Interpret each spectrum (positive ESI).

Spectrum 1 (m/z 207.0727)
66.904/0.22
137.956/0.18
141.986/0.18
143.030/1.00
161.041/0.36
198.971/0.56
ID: Unassigned. Observed at 16.2 min. Collision energy 35.

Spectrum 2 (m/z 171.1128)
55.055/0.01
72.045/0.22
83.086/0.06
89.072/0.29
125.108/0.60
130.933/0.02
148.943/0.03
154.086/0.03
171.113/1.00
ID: C8H15N2O2+; most likely C8H14N2O2 as [M+H]+. No structure assigned. Observed at 16.2 min. Collision energy 35.
Peak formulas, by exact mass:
  72.045 C3H6NO+ (loss of C5H9NO)
  83.086 C6H11+ (loss of C2H4N2O2)
  89.072 C3H9N2O+ (loss of C5H6O)
  125.108 C7H13N2+ (loss of CH2O2)
  154.086 C8H12NO2+ (loss of NH3)
  171.113 C8H15N2O2+ precursor

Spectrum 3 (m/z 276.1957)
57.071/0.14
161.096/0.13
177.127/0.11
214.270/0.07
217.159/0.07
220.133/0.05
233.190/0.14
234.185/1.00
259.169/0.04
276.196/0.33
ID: The ion is C17H26NO2+. Observed at 16.3 min. Collision energy 35.
Peak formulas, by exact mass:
  57.071 C4H9+
  161.096 C11H13O+ (loss of C6H13NO)
  177.127 C12H17O+ (loss of C5H9NO)
  217.159 C15H21O+ (loss of C2H5NO)
  220.133 C13H18NO2+ (loss of C4H8)
  233.190 C16H25O+ (loss of HNCO)
  234.185 C15H24NO+ (loss of C2H2O)
  276.196 C17H26NO2+ precursor
Ranked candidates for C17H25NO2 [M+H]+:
  CC(C)(C)c1cc(C2CC(=O)N2)cc(C(C)(C)C)c1O (in silico), p=0.10
  3-(3,5-ditert-butyl-2-hydroxyphenyl)prop-2-enamide, CC(C)(C)c1cc(C=CC(N)=O)c(O)c(C(C)(C)C)c1, p=0.03
  not listed, p=0.87

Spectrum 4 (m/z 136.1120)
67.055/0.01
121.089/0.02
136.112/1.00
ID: The ion is C9H14N+. Observed at 16.4 min. Collision energy 35.
Peak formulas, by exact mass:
  67.055 C5H7+ (loss of C4H7N)
  121.089 C8H11N+•
  136.112 C9H14N+ precursor

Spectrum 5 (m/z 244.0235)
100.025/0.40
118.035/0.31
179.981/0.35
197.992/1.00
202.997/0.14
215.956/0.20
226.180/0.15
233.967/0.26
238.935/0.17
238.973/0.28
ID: No confident match or formula. Observed at 16.4 min. Collision energy 35.

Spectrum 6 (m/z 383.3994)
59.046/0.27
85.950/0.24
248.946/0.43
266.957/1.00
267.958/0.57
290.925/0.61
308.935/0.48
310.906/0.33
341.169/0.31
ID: Unknown. Observed at 16.4 min. Collision energy 35.

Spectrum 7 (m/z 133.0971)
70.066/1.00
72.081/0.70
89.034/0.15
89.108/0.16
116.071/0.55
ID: C5H13N2O2+; most likely C5H12N2O2 as [M+H]+. No structure assigned. Observed at 16.5 min. Collision energy 35.
Peak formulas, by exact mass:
  70.066 C4H8N+ (loss of CH5NO2)
  72.081 C4H10N+ (loss of CH3NO2)
  89.034 C2H5N2O2+ (loss of C3H8)
  89.108 C4H13N2+ (loss of CO2)
  116.071 C5H10NO2+ (loss of NH3)
Ranked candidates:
  Ornithine, NCCCC(N)C(=O)O as [M+H]+, p=0.30
  Proline, O=C(O)C1CCCN1 as [M+NH4]+, p=0.09
  2-(1-aminoethylamino)propanoic acid, CC(N)NC(C)C(=O)O as [M+H]+, p=0.04
  not listed, p=0.57

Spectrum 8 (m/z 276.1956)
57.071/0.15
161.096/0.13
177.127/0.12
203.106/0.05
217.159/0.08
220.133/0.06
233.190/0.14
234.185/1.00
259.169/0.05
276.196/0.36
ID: The ion is C17H26NO2+. Observed at 16.5 min. Collision energy 35.
Peak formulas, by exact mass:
  57.071 C4H9+
  161.096 C11H13O+ (loss of C6H13NO)
  177.127 C12H17O+ (loss of C5H9NO)
  203.106 C13H15O2+ (loss of C4H11N)
  217.159 C15H21O+ (loss of C2H5NO)
  220.133 C13H18NO2+ (loss of C4H8)
  233.190 C16H25O+ (loss of HNCO)
  234.185 C15H24NO+ (loss of C2H2O)
  259.169 C17H23O2+ (loss of NH3)
  276.196 C17H26NO2+ precursor
Ranked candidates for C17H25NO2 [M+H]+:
  CC(C)(C)c1cc(C2CC(=O)N2)cc(C(C)(C)C)c1O (in silico), p=0.10
  3-(3,5-ditert-butyl-2-hydroxyphenyl)prop-2-enamide, CC(C)(C)c1cc(C=CC(N)=O)c(O)c(C(C)(C)C)c1, p=0.03
  not listed, p=0.87

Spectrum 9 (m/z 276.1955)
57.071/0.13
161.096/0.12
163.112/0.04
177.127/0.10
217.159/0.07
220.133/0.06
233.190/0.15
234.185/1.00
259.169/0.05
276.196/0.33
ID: The ion is C17H26NO2+. Observed at 16.7 min. Collision energy 35.
Peak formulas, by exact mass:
  57.071 C4H9+
  161.096 C11H13O+ (loss of C6H13NO)
  177.127 C12H17O+ (loss of C5H9NO)
  217.159 C15H21O+ (loss of C2H5NO)
  220.133 C13H18NO2+ (loss of C4H8)
  233.190 C16H25O+ (loss of HNCO)
  234.185 C15H24NO+ (loss of C2H2O)
  259.169 C17H23O2+ (loss of NH3)
  276.196 C17H26NO2+ precursor
Ranked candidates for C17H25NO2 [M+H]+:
  CC(C)(C)c1cc(C2CC(=O)N2)cc(C(C)(C)C)c1O (in silico), p=0.10
  3-(3,5-ditert-butyl-2-hydroxyphenyl)prop-2-enamide, CC(C)(C)c1cc(C=CC(N)=O)c(O)c(C(C)(C)C)c1, p=0.03
  not listed, p=0.87

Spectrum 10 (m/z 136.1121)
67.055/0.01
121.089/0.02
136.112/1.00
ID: The ion is C9H14N+. Observed at 16.8 min. Collision energy 35.
Peak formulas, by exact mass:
  67.055 C5H7+ (loss of C4H7N)
  121.089 C8H11N+•
  136.112 C9H14N+ precursor

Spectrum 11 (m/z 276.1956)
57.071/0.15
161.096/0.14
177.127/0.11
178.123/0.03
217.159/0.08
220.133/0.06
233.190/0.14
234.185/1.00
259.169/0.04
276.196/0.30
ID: The ion is C17H26NO2+. Observed at 16.9 min. Collision energy 35.
Peak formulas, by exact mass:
  57.071 C4H9+
  161.096 C11H13O+ (loss of C6H13NO)
  177.127 C12H17O+ (loss of C5H9NO)
  217.159 C15H21O+ (loss of C2H5NO)
  220.133 C13H18NO2+ (loss of C4H8)
  233.190 C16H25O+ (loss of HNCO)
  234.185 C15H24NO+ (loss of C2H2O)
  259.169 C17H23O2+ (loss of NH3)
  276.196 C17H26NO2+ precursor

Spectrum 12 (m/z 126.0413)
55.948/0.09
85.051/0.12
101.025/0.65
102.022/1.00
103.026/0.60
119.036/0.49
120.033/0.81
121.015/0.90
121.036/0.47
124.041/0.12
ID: Not annotated. Observed at 16.9 min. Collision energy 35.

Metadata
Instrument: Q Exactive
Study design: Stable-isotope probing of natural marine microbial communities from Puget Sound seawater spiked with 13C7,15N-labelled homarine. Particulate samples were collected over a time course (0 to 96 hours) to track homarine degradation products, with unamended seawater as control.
Run type: blank
Method: HILIC positive mode DDA
Data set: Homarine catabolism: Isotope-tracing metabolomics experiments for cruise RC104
